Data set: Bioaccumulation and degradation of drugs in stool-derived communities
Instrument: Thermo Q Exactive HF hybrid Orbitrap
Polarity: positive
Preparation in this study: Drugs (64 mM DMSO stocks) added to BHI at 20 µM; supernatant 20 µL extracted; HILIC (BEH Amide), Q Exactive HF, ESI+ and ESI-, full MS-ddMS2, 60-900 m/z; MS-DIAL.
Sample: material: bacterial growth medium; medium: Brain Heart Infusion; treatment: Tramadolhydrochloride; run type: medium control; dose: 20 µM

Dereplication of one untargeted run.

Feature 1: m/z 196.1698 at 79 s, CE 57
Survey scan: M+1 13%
• Mz 196.170 Int 999 <C12H22NO+ (precursor)>
• Mz 67.055 Int 48 <C5H7+>
• Mz 81.070 Int 44 <C6H9+>
• Mz 55.055 Int 42 <C4H7+>
• Mz 95.086 Int 39 <C7H11+>
• Mz 84.045 Int 34 <C4H6NO+>
• Mz 69.070 Int 21 <C5H9+>
• Mz 79.055 Int 13 <C6H7+>
• Mz 84.081 Int 12 <C5H10N+>
• Mz 93.070 Int 12 <C7H9+>
• Mz 91.055 Int 11 <C7H7+>
• Mz 83.086 Int 11 <C6H11+>
• Mz 55.018 Int 10 <C3H3O+>
• Mz 70.066 Int 10 <C4H8N+>
• Mz 178.159 Int 9 <C12H20N+ (loss of H2O)>
• Mz 149.132 Int 8 <C11H17+ (loss of CH5NO)>
• Mz 56.050 Int 7 <C3H6N+>
• Mz 161.133 Int 7 <C12H17+ (loss of H2O + NH3)>
• Mz 53.039 Int 6 <C4H5+>
ID: C12H22NO+; most likely C12H21NO as [M+H]+. No structure assigned.
Chance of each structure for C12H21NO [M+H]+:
- 5-[(E)-oct-1-enyl]pyrrolidin-2-one, CCCCCCC=CC1CCC(=O)N1, p=0.16
- none of these, p=0.84

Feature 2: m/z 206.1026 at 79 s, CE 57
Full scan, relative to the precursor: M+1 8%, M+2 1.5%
• Mz 100.076 Int 999 <C5H10NO+>
• Mz 160.097 Int 522 <C7H14NO3+ (loss of CH2O2)>
• Mz 146.081 Int 395 <C6H12NO3+ (loss of C2H4O2)>
• Mz 82.066 Int 226 <C5H8N+>
• Mz 206.102 Int 225 <C8H16NO5+ (precursor)>
• Mz 56.050 Int 204 <C3H6N+>
• Mz 102.055 Int 203 <C4H8NO2+>
• Mz 188.092 Int 109 <C8H14NO4+ (loss of H2O)>
• Mz 142.086 Int 74 <C7H12NO2+ (loss of CH2O2 + H2O)>
• Mz 72.081 Int 65
• Mz 128.071 Int 47 <C6H10NO2+ (loss of C2H6O3)>
• Mz 114.092 Int 42
• Mz 84.081 Int 38 <C5H10N+>
• Mz 57.058 Int 34
• Mz 74.060 Int 31 <C3H8NO+>
• Mz 80.050 Int 25
• Mz 73.053 Int 24
• Mz 170.082 Int 23
• Mz 84.045 Int 20 <C4H6NO+>
ID: Level 3: related to the [M+H]+ ion of a known compound, CC(=O)OC(C)C(NC(C)C(O)O)C(=O)O, with -CH2O (-30.0106 Da). 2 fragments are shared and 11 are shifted. So [M+H]+ of C8H15NO5. Treat the relationship as a lead only.

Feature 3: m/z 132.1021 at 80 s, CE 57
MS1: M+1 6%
• Mz 86.097 Int 999 <C5H12N+ (loss of CH2O2)>
• Mz 69.070 Int 84 <C5H9+ (loss of CH5NO2)>
• Mz 90.055 Int 20
ID: C6H14NO2+; most likely C6H13NO2 as [M+H]+. No structure assigned.

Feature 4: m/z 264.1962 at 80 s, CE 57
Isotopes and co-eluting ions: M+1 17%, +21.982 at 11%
• Mz 58.066 Int 999 <C3H8N+>
• Mz 264.196 Int 176 <C16H26NO2+ (precursor)>
ID: Ion formula C16H26NO2+; adduct and structure open.
Chance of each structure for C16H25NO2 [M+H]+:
- Tramadol, COc1cccc(C2(O)CCCCC2CN(C)C)c1, p=0.30
- none of these, p=0.70

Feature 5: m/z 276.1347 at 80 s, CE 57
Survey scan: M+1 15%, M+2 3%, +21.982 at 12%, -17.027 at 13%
• Mz 120.081 Int 999 <C8H10N+>
• Mz 259.108 Int 829 <C14H15N2O3+ (loss of NH3)>
• Mz 84.045 Int 398 <C4H6NO+>
• Mz 231.113 Int 315 <C13H15N2O2+ (loss of CH3NO)>
• Mz 103.055 Int 215 <C8H7+>
• Mz 91.055 Int 77 <C7H7+>
• Mz 186.091 Int 63 <C12H12NO+ (loss of C2H6N2O2)>
• Mz 276.136 Int 50 <C14H18N3O3+ (precursor)>
• Mz 56.050 Int 45 <C3H6N+>
• Mz 93.070 Int 30
ID: Ion formula C14H18N3O3+; adduct and structure open.
Chance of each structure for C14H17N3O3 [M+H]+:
- Cyclo(S-Phe-S-Gln), NC(=O)CCC1NC(=O)C(Cc2ccccc2)NC1=O, p=0.30
- none of these, p=0.70

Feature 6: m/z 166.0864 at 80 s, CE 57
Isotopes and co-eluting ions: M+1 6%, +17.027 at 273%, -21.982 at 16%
• Mz 120.081 Int 999 <C8H10N+ (loss of CH2O2)>
• Mz 124.087 Int 584
• Mz 103.055 Int 269 <C8H7+ (loss of CH5NO2)>
• Mz 83.061 Int 66
• Mz 95.050 Int 41 <C6H7O+ (loss of C3H5NO)>
• Mz 93.070 Int 39
• Mz 91.055 Int 38
• Mz 79.055 Int 34
• Mz 125.071 Int 27
• Mz 166.086 Int 25 <C9H12NO2+ (precursor)>
• Mz 70.066 Int 25
• Mz 105.045 Int 21
• Mz 131.049 Int 20
ID: Ion formula C9H12NO2+; adduct and structure open. Likely class: Carboxylic acids and derivatives. Possibly formed in the source.

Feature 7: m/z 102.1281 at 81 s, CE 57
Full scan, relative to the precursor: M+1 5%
• Mz 102.128 Int 999 <C6H16N+ (precursor)>
• Mz 60.081 Int 429 <C3H10N+ (loss of C3H6)>
• Mz 56.050 Int 112
• Mz 74.097 Int 83 <C4H12N+ (loss of C2H4)>
• Mz 58.066 Int 79 <C3H8N+ (loss of C3H8)>
• Mz 72.081 Int 23 <C4H10N+ (loss of C2H6)>
• Mz 57.071 Int 14
• Mz 84.045 Int 13
• Mz 99.912 Int 13
• Mz 63.894 Int 13
• Mz 85.066 Int 12
ID: Ion formula C6H16N+; adduct and structure open.

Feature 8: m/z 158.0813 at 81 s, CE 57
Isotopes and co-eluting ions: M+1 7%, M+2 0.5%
• Mz 158.081 Int 999 <C7H12NO3+ (precursor)>
• Mz 112.076 Int 721 <C6H10NO+ (loss of CH2O2)>
• Mz 84.045 Int 599 <C4H6NO+ (loss of C3H6O2)>
• Mz 95.050 Int 188 <C6H7O+ (loss of CH5NO2)>
• Mz 56.050 Int 95 <C3H6N+>
• Mz 105.045 Int 60
• Mz 53.039 Int 49 <C4H5+>
• Mz 141.001 Int 49
• Mz 70.066 Int 45 <C4H8N+ (loss of C3H4O3)>
• Mz 130.086 Int 41 <C6H12NO2+ (loss of CO)>
• Mz 98.097 Int 33
• Mz 130.050 Int 29 <C5H8NO3+ (loss of C2H4)>
• Mz 112.112 Int 25
• Mz 51.024 Int 22
• Mz 77.039 Int 20
• Mz 84.081 Int 18
ID: Ion formula C7H12NO3+; adduct and structure open.
